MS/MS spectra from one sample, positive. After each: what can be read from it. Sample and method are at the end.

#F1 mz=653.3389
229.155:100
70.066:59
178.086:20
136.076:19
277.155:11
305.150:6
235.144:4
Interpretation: Fragment formulas: 229.155 C11H21N2O3+, 178.086 C10H12NO2+, 136.076 C8H10NO+, 70.066 C4H8N+. Likely formula C31H48N4O11 ([M+H]+, ion C31H49N4O11+). Class: Carboxylic acids and derivatives. Observed at 336 s.
Structure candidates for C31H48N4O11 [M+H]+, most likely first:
- CC(C)CC(NC(=O)C1CCCN1C(=O)C(NC(=O)C(Cc1ccc(O)cc1)NCC(=O)C(O)C(O)C(O)CO)C(C)C)C(=O)O (in silico): 13%
- CCC(C)C(NC(=O)C1CCCN1C(=O)C(NC(=O)C(Cc1ccc(O)cc1)NCC(=O)C(O)C(O)C(O)CO)C(C)C)C(=O)O (in silico): 7%
- something else: 80%

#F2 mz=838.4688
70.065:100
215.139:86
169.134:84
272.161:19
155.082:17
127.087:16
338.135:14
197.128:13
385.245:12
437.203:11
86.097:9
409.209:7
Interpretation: Assigned ions: 215.139 C10H19N2O3+, 169.134 C9H17N2O+, 70.065 C4H8N+. Likely formula C38H60N8O12 ([M+NH4]+, ion C38H64N9O12+). Observed at 363 s.
Structure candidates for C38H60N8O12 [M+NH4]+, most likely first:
- CC(C)CC(NC(=O)C(NC(=O)C1CCCN1C(=O)C(CCC(=O)O)NC(=O)C1CCC(=O)N1)C(C)C)C(=O)NCC(=O)N1CCCC1C(=O)NC(C(=O)O)C(C)C (in silico): 21%
- something else: 79%

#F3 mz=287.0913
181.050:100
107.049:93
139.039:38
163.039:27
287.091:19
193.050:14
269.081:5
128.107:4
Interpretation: Fragment formulas: 181.050 C9H9O4+, 139.039 C7H7O3+, 107.049 C7H7O+. The ion is C16H15O5+. Observed at 360 s.

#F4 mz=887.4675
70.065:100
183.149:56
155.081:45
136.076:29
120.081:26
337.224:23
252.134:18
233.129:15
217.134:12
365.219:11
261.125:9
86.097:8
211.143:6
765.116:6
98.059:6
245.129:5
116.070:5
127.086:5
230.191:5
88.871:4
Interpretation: Main product ions: 183.149 C10H19N2O+, 155.081 C7H11N2O2+, 70.065 C4H8N+. Likely formula C46H62N8O10 ([M+H]+, ion C46H63N8O10+). Class: Carboxylic acids and derivatives. Observed at 365 s.
Structure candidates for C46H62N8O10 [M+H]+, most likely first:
- CCC(C)C(NC(=O)C1CCCN1C(=O)CNC(=O)C1CCCN1C(=O)C(Cc1ccccc1)NC(=O)C1CCCN1C(=O)C(N)Cc1ccc(O)cc1)C(=O)N1CCCC1C(=O)O: 49%
- CC(C)CC(NC(=O)C1CCCN1C(=O)CNC(=O)C1CCCN1C(=O)C(Cc1ccccc1)NC(=O)C1CCCN1C(=O)C(N)Cc1ccc(O)cc1)C(=O)N1CCCC1C(=O)O (in silico): 4%
- something else: 47%

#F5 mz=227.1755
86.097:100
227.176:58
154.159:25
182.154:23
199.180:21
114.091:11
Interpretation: Fragment formulas: 199.180 C11H23N2O+, 182.154 C11H20NO+, 154.159 C10H20N+, 86.097 C5H12N+. The ion is C12H23N2O2+. Class: Carboxylic acids and derivatives. Possibly formed in the source. Observed at 363 s.

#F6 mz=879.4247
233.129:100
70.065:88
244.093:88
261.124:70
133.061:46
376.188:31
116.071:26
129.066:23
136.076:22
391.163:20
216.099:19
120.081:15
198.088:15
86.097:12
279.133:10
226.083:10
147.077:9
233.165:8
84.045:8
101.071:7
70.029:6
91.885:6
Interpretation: Fragments: 261.124 C14H17N2O3+, 233.129 C13H17N2O2+, 133.061 C4H9N2O3+, 129.066 C5H9N2O2+, 116.071 C5H10NO2+, 70.065 C4H8N+. Likely formula C43H58N8O12 ([M+H]+, ion C43H59N8O12+). Observed at 368 s.

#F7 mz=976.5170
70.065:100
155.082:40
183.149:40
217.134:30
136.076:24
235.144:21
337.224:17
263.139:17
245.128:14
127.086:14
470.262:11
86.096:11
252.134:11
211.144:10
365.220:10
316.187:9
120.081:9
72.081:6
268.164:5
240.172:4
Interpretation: Assigned ions: 155.082 C7H11N2O2+, 70.065 C4H8N+. Likely formula C49H69N9O12 ([M+H]+, ion C49H70N9O12+). Class: Carboxylic acids and derivatives. Observed at 351 s.
Structure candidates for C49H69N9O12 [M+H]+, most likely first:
- CCC(C)C(NC(=O)C1CCCN1C(=O)CNC(=O)C1CCCN1C(=O)C(Cc1ccccc1)NC(=O)C1CCCN1C(=O)C(NC(=O)C(N)Cc1ccc(O)cc1)C(C)C)C(=O)NC(CO)C(=O)O (in silico): 11%
- something else: 89%

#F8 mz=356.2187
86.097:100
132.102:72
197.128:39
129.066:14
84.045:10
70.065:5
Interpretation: Main product ions: 132.102 C6H14NO2+, 86.097 C5H12N+. The ion is C17H30N3O5+. Observed at 334 s.

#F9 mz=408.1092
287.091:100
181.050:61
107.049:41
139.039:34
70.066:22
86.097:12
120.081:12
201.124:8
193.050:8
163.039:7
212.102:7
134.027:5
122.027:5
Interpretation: Fragments: 287.091 C16H15O5+, 181.050 C9H9O4+, 139.039 C7H7O3+, 107.049 C7H7O+, 86.097 C5H12N+, 70.066 C4H8N+. Likely formula C19H21NO7S ([M+H]+, ion C19H22NO7S+). Observed at 363 s.
Structure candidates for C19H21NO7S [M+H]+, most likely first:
- NC(CSCc1c(O)cc(O)c(C(=O)CCc2ccc(O)cc2)c1O)C(=O)O (in silico): 16%
- something else: 84%

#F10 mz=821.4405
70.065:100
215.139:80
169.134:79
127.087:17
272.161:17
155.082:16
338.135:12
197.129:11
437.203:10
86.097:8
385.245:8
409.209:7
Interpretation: Likely formula C38H60N8O12 ([M+H]+, ion C38H61N8O12+). Class: Polypeptides. Observed at 361 s.
Structure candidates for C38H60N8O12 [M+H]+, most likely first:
- CC(C)CC(NC(=O)C(NC(=O)C1CCCN1C(=O)C(CCC(=O)O)NC(=O)C1CCC(=O)N1)C(C)C)C(=O)NCC(=O)N1CCCC1C(=O)NC(C(=O)O)C(C)C (in silico): 19%
- something else: 81%

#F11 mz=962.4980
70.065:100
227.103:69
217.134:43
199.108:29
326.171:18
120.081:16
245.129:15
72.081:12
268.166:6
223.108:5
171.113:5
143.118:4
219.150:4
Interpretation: Assigned ions: 227.103 C10H15N2O4+, 217.134 C13H17N2O+, 70.065 C4H8N+. The ion is C48H68N9O12+. Observed at 378 s.

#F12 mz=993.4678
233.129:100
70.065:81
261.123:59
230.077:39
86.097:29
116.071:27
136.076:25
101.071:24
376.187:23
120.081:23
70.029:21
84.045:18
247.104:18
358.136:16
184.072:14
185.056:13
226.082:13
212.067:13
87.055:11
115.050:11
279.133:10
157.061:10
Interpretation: Peaks explained: 261.123 C14H17N2O3+, 233.129 C13H17N2O2+, 230.077 C8H12N3O5+, 70.065 C4H8N+. The ion is C47H65N10O14+. Class: Polypeptides. Observed at 365 s.

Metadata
Mass spectrometer: Q Exactive
Preparation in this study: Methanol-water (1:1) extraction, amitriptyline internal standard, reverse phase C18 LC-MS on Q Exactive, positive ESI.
Treatment: phloretin
Method: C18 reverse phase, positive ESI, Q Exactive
Time: 0 h
Medium: diluted BHI
Setting: anaerobic
Run type: medium control
Extract: methanol-water (1:1)
Study: Bacteroides thetaiotaomicron
